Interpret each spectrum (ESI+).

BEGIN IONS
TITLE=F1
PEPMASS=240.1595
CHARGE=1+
240.1598 26 C13H22NO3+ precursor
225.1601 13
222.1494 11 C13H20NO2+ loss of H2O
195.1018 100 C11H15O3+ loss of C2H7N
140.1071 19 C8H14NO+
140.0707 9 C7H10NO2+
113.0597 3
100.1123 3
99.0441 3
95.0493 4
END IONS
Composition C13H22NO3+; not identified further. RT = 2.6 min

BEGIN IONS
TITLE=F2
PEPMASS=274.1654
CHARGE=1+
257.1388 48 C13H21O5+ loss of NH3
239.1280 100 C13H19O4+ loss of H2O + NH3
221.1177 48 C13H17O3+ loss of 2 H2O + NH3
211.1334 43 C12H19O3+ loss of CH5NO2
193.1225 83 C12H17O2+ loss of CH7NO3
113.0598 66 C6H9O2+
111.0805 66 C7H11O+
111.0441 24 C6H7O2+
101.0600 40 C5H9O2+
99.0443 31 C5H7O2+
END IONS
Composition C13H24NO5+; not identified further. RT = 2.6 min

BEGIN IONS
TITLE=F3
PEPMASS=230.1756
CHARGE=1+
230.1753 100 C12H24NO3+ precursor
212.1645 29 C12H22NO2+ loss of H2O
149.0962 13 C10H13O+ loss of C2H11NO2
139.1118 10 C9H15O+ loss of C3H9NO2
125.0964 9 C8H13O+
121.1018 11 C9H13+
107.0857 12 C8H11+
96.0445 21 C5H6NO+
93.0701 9 C7H9+
81.0700 9 C6H9+
END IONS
Composition C12H24NO3+; not identified further. RT = 2.6 min

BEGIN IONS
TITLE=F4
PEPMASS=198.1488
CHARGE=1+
198.1490 25 C11H20NO2+ precursor
144.9661 3
126.9556 3
116.0707 2
100.1122 77 C6H14N+ loss of C5H6O2
99.0442 100 C5H7O2+ loss of C6H13N
91.0544 5 C7H7+
83.0858 6 C6H11+
END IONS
Ion C11H20NO2+, likely [M+H]+ of C11H19NO2; structure open. RT = 2.6 min.
Structure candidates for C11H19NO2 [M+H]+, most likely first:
N-cyclohexyl-4-oxopentanamide, CC(=O)CCC(=O)NC1CCCCC1 36%
other 64%

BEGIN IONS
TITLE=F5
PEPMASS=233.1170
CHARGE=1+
233.1141 10
215.1069 22 C14H15O2+ loss of H2O
197.0967 8 C14H13O+ loss of 2 H2O
171.0804 5 C12H11O+ loss of C2H6O2
155.0860 4 C12H11+ loss of C2H6O3
133.0650 7 C9H9O+
113.0597 4 C6H9O2+
106.0865 21
105.0337 36 C7H5O+
95.0493 100 C6H7O+
END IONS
Composition C14H17O3+; not identified further. Class: Organooxygen compounds. RT = 2.6 min

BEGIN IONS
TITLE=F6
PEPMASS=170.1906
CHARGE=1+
170.1905 100 C11H24N+ precursor
146.9819 14
128.9713 6
124.0840 2
123.9659 3
113.9639 2
110.0681 3
105.9554 3
97.1013 44 C7H13+ loss of C4H11N
87.9448 2
END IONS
Composition C11H24N+; not identified further. Class: Organonitrogen compounds. RT = 2.7 min

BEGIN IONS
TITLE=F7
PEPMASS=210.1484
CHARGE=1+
210.1490 58 C12H20NO2+ precursor
192.1384 100 C12H18NO+ loss of H2O
192.1018 8
151.0392 5
140.0706 4 C7H10NO2+ loss of C5H10
136.0759 3
132.0815 3
123.0677 9
122.0601 17 C7H8NO+ loss of C5H12O
110.0602 3
END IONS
Best ion formula, uncertain: C12H20NO2+. RT = 2.7 min

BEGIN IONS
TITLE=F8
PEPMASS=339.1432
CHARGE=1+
339.1432 100 C15H24NaO7+ precursor
321.1597 2
315.8891 2
252.1582 4
251.1267 2
209.0789 21 C9H14NaO4+
187.0975 6 C9H15O4+
153.0530 6 C6H10NaO3+
125.0215 3 C4H6NaO3+
123.0807 2 C8H11O+
END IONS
Ion C15H24NaO7+, likely [M+Na]+ of C15H24O7; structure open. RT = 2.7 min

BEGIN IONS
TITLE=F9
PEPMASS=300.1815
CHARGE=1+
283.1524 35
265.1439 38 C15H21O4+ loss of H2O + NH3
247.1338 17 C15H19O3+ loss of 2 H2O + NH3
225.1125 100 C12H17O4+ loss of C3H9NO
207.1019 18 C12H15O3+ loss of C3H11NO2
181.0861 92 C10H13O3+
179.1069 23 C11H15O2+
161.0959 14 C11H13O+
89.0600 14 C4H9O2+
86.0966 55
END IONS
Composition C15H26NO5+; not identified further. RT = 2.7 min

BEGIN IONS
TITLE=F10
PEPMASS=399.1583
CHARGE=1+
381.1485 28 C18H25N2O5S+ loss of H2O
269.0959 43 C12H17N2O3S+
261.1271 13 C11H21N2O3S+
192.0657 59 C10H10NO3+
149.0746 42 C5H13N2OS+
142.0865 3
132.0480 5 C5H10NOS+
131.0638 4 C5H11N2S+
121.0286 100 C7H5O2+
102.0373 4 C4H8NS+
END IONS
Ion C18H27N2O6S+, likely [M+H]+ of C18H26N2O6S; structure open. RT = 2.7 min.
Structure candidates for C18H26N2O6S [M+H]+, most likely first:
CC(C)(CO)C(O)C(=O)NCCC(=O)NCCSC(=O)c1ccc(O)cc1 (in silico) 10%
CC(C)(CO)C(O)C(=O)NCCC(=O)NCCSC(=O)c1ccccc1O (in silico) 6%
other 84%

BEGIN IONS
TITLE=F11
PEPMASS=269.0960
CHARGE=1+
269.0973 7 C12H17N2O3S+ precursor
195.0999 9
192.0657 32 C10H10NO3+ loss of C2H7NS
149.0745 32 C5H13N2OS+
132.0478 4
131.0637 5 C5H11N2S+
123.0417 3
121.0285 100 C7H5O2+
102.0374 4
97.0649 3
END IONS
Ion C12H17N2O3S+, likely [M+H]+ of C12H16N2O3S; structure open. RT = 2.7 min.
Structure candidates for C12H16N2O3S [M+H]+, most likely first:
O=C(CCNC(=O)c1ccc(O)cc1)NCCS (in silico) 21%
other 79%

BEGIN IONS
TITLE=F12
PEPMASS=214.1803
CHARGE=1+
214.1804 88 C12H24NO2+ precursor
196.1698 68 C12H22NO+ loss of H2O
179.1073 4
149.9406 3
115.0756 8 C6H11O2+ loss of C6H13N
114.0915 36 C6H12NO+
100.1122 100 C6H14N+
97.0650 6 C6H9O+
88.0758 3
83.0858 12 C6H11+
END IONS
Ion C12H24NO2+, likely [M+H]+ of C12H23NO2; structure open. RT = 2.8 min.
Structure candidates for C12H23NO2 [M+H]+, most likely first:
N-cyclohexyl-6-hydroxyhexanamide, O=C(CCCCCO)NC1CCCCC1 (in silico) 17%
other 83%

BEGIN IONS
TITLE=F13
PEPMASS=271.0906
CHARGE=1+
271.0904 13 C15H15N2OS+ precursor
165.0483 100 C8H9N2S+
107.0493 35 C7H7O+
END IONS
Ion C15H15N2OS+, likely [M+H]+ of C15H14N2OS; structure open. RT = 2.8 min

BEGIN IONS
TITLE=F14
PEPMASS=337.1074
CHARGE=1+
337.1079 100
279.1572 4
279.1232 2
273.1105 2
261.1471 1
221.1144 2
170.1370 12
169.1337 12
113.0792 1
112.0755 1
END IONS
No confident match or formula. RT = 2.8 min

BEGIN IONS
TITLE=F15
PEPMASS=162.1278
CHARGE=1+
162.1279 96 C11H16N+ precursor
145.0647 2
84.9598 5
83.0858 21 C6H11+ loss of C5H5N
82.0653 3
81.0702 2
80.0498 100 C5H6N+ loss of C6H10
END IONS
Ion C11H16N+, likely [M+H]+ of C11H15N; structure open. RT = 2.8 min

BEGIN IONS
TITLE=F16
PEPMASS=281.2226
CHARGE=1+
281.2224 100 C16H29N2O2+ precursor
223.1308 27
193.0836 9
168.1385 36 C10H18NO+
165.0891 8
154.1231 12 C9H16NO+
123.1169 49 C9H15+
114.0915 33 C6H12NO+
112.0758 88 C6H10NO+
97.0650 8 C6H9O+
END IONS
Composition C16H29N2O2+; not identified further. RT = 2.8 min

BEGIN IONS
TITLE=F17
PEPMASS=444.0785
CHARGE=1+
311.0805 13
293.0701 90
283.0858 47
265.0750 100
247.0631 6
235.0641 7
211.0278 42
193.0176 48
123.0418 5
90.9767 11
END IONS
No annotation. RT = 2.9 min

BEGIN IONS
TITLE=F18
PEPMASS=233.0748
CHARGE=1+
233.0747 49 C12H13N2OS+ precursor
215.0639 5 C12H11N2S+ loss of H2O
205.0795 44 C11H13N2S+ loss of CO
162.0374 4 C9H8NS+ loss of C3H5NO
145.0761 6 C9H9N2+ loss of C3H4OS
134.0270 3
130.0652 25 C9H8N+
118.0651 5 C8H8N+
116.0165 46 C4H6NOS+
88.0216 100 C3H6NS+
END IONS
Ion C12H13N2OS+, likely [M+H]+ of C12H12N2OS; structure open. RT = 2.9 min.
Structure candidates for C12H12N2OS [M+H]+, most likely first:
O=C1NCCSC1c1c[nH]c2ccccc12 (in silico) 8%
O=C1SCCNC1c1c[nH]c2ccccc12 (in silico) 5%
O=CN1CCSC1c1c[nH]c2ccccc12 (in silico) 4%
other 83%

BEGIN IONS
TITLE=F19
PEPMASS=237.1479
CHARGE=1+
237.1460 22 C14H21O3+ precursor
219.1379 20 C14H19O2+ loss of H2O
213.9227 15
179.1065 15 C11H15O2+ loss of C3H6O
159.1169 23 C12H15+ loss of C2H6O3
151.0754 18 C9H11O2+ loss of C5H10O
123.0805 56 C8H11O+
107.0855 17 C8H11+
105.0699 17 C8H9+
97.0649 100 C6H9O+
END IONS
Composition C14H21O3+; not identified further. RT = 3.0 min.
Structure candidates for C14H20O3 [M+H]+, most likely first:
CC(=O)C=C(C)C12OOC(C=C1C)CC2(C)C 10%
other 90%

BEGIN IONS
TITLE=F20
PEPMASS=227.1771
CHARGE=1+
227.1764 89 C12H23N2O2+ precursor
199.1807 17 C11H23N2O+ loss of CO
182.1539 37 C11H20NO+ loss of CH3NO
169.0862 9
154.1591 17 C10H20N+ loss of C2H3NO2
123.0806 18 C8H11O+
114.0915 18 C6H12NO+
90.9767 81
86.0966 100 C5H12N+
81.0702 9 C6H9+
END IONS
Ion C12H23N2O2+, likely [M+H]+ of C12H22N2O2; structure open. Class: Carboxylic acids and derivatives. RT = 3.0 min.
Structure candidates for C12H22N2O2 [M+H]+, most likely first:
Cyclo(L-leucyl-leucyl), CC(C)CC1NC(=O)C(CC(C)C)NC1=O 11%
other 89%

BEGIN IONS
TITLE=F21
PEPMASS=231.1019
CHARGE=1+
231.1009 87 C14H15O3+ precursor
214.0946 21
213.0911 39 C14H13O2+ loss of H2O
203.1063 45 C13H15O2+ loss of CO
185.0961 25 C13H13O+ loss of CH2O2
133.0647 62 C9H9O+ loss of C5H6O2
111.0441 52 C6H7O2+
109.0650 14 C7H9O+
105.0335 100 C7H5O+
83.0493 18 C5H7O+
END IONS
Composition C14H15O3+; not identified further. RT = 3.0 min

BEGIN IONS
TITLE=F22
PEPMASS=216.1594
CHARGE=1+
199.1327 12 C11H19O3+ loss of NH3
198.1490 100 C11H20NO2+ loss of H2O
184.1332 26 C10H18NO2+ loss of CH4O
181.1223 37 C11H17O2+ loss of H2O + NH3
163.1120 17 C11H15O+ loss of 2 H2O + NH3
153.1275 14 C10H17O+ loss of CH5NO2
152.1435 20 C10H18N+ loss of CH2O2 + H2O
135.1168 23 C10H15+ loss of CH7NO3
121.1013 19 C9H13+ loss of C2H9NO3
107.0858 11 C8H11+
END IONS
Ion C11H22NO3+, likely [M+H]+ of C11H21NO3; structure open. RT = 3.0 min.
Structure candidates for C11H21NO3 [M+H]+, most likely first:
11-amino-11-oxoundecanoic acid, NC(=O)CCCCCCCCCC(=O)O (in silico) 19%
11-amino-2-oxoundecanoic acid, NCCCCCCCCCC(=O)C(=O)O 3%
other 78%

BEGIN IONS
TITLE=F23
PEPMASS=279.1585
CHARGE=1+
279.1574 16 C16H23O4+ precursor
261.0905 3
221.1148 2
149.0234 3
147.0806 100 C10H11O+
119.0856 7 C9H11+
115.0544 2
107.0492 28 C7H7O+
91.0543 5 C7H7+
END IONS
Composition C16H23O4+; not identified further. RT = 3.0 min

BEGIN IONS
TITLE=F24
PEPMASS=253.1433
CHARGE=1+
253.1424 55 C14H21O4+ precursor
235.1333 25 C14H19O3+ loss of H2O
217.1223 13 C14H17O2+ loss of 2 H2O
208.1333 26
195.1003 9
189.1272 16 C13H17O+ loss of CH2O2 + H2O
125.0598 18 C7H9O2+
123.0805 33 C8H11O+
123.0417 15
113.0598 100 C6H9O2+
END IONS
Composition C14H21O4+; not identified further. RT = 3.1 min

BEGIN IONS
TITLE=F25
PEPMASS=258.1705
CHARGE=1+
258.1698 6 C13H24NO4+ precursor
241.1436 34 C13H21O4+ loss of NH3
223.1332 43 C13H19O3+ loss of H2O + NH3
205.1228 8 C13H17O2+ loss of 2 H2O + NH3
195.1379 11 C12H19O2+ loss of CH5NO2
177.1275 9 C12H17O+ loss of CH7NO3
121.1013 5 C9H13+
113.0598 100 C6H9O2+
111.0805 50 C7H11O+
107.0492 18 C7H7O+
END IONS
Composition C13H24NO4+; not identified further. RT = 3.2 min

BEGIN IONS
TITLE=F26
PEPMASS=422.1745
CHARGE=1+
404.1639 12 C20H26N3O4S+ loss of H2O
292.1118 18 C14H18N3O2S+
261.1268 24
215.0818 25 C12H11N2O2+
149.0745 37 C5H13N2OS+
144.0445 100 C9H6NO+
132.0477 2
131.0638 3
102.0373 3
END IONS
Ion C20H28N3O5S+, likely [M+H]+ of C20H27N3O5S; structure open. RT = 3.2 min.
Structure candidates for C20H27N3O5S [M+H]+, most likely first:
CC(C)(CO)C(O)C(=O)NCCC(=O)NCCSC(=O)c1c[nH]c2ccccc12 (in silico) 19%
other 81%

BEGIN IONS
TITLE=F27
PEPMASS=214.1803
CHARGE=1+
214.1804 100 C12H24NO2+ precursor
187.1330 14
163.1460 3
151.1121 3 C10H15O+ loss of C2H9NO
140.1435 4 C9H18N+ loss of C3H6O2
133.1014 8 C10H13+ loss of C2H11NO2
123.1169 29 C9H15+ loss of C3H9NO2
93.0700 3 C7H9+
83.0858 5 C6H11+
81.0701 10 C6H9+
END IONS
Ion C12H24NO2+, likely [M+H]+ of C12H23NO2; structure open. RT = 3.2 min

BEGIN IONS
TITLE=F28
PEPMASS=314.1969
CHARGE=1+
279.1594 65 C16H23O4+ loss of H2O + NH3
269.1367 6
165.0912 92 C10H13O2+
147.0805 100 C10H11O+
133.0862 6 C6H13O3+
123.0441 11 C7H7O2+
119.0855 6 C9H11+
115.0755 52 C6H11O2+
107.0492 72 C7H7O+
97.0649 16 C6H9O+
END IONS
Ion C16H28NO5+, likely [M+NH4]+ of C16H24O5; structure open. RT = 3.2 min

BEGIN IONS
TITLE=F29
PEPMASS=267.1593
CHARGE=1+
207.1380 62 C13H19O2+ loss of C2H4O2
191.1068 83 C12H15O2+ loss of C3H8O2
189.1275 85 C13H17O+ loss of C2H6O3
171.1170 100 C13H15+ loss of C2H8O4
147.1169 93 C11H15+
145.1013 83 C11H13+
131.0856 95 C10H11+
119.0856 57 C9H11+
105.0700 63 C8H9+
79.0545 56 C6H7+
END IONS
Best ion formula, uncertain: C15H23O4+. RT = 3.3 min

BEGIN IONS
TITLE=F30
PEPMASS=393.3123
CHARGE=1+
393.3116 100 C23H41N2O3+ precursor
376.2836 7 C23H38NO3+ loss of NH3
375.1558 4
320.2220 30 C19H30NO3+ loss of C4H11N
254.1755 2 C14H24NO3+
195.1383 3 C12H19O2+
123.1169 33 C9H15+
95.0859 2 C7H11+
84.0810 27 C5H10N+
81.0698 3 C6H9+
END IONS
Ion C23H41N2O3+, likely [M+H]+ of C23H40N2O3; structure open. RT = 3.3 min

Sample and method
Species: Marinobacter
Acquired on: Q Exactive
Study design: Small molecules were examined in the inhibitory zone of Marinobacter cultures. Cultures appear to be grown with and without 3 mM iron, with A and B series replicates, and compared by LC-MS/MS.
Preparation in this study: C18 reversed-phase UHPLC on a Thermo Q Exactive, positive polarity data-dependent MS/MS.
Project: Bacterial inhibitory zone exp 20190118
Accession: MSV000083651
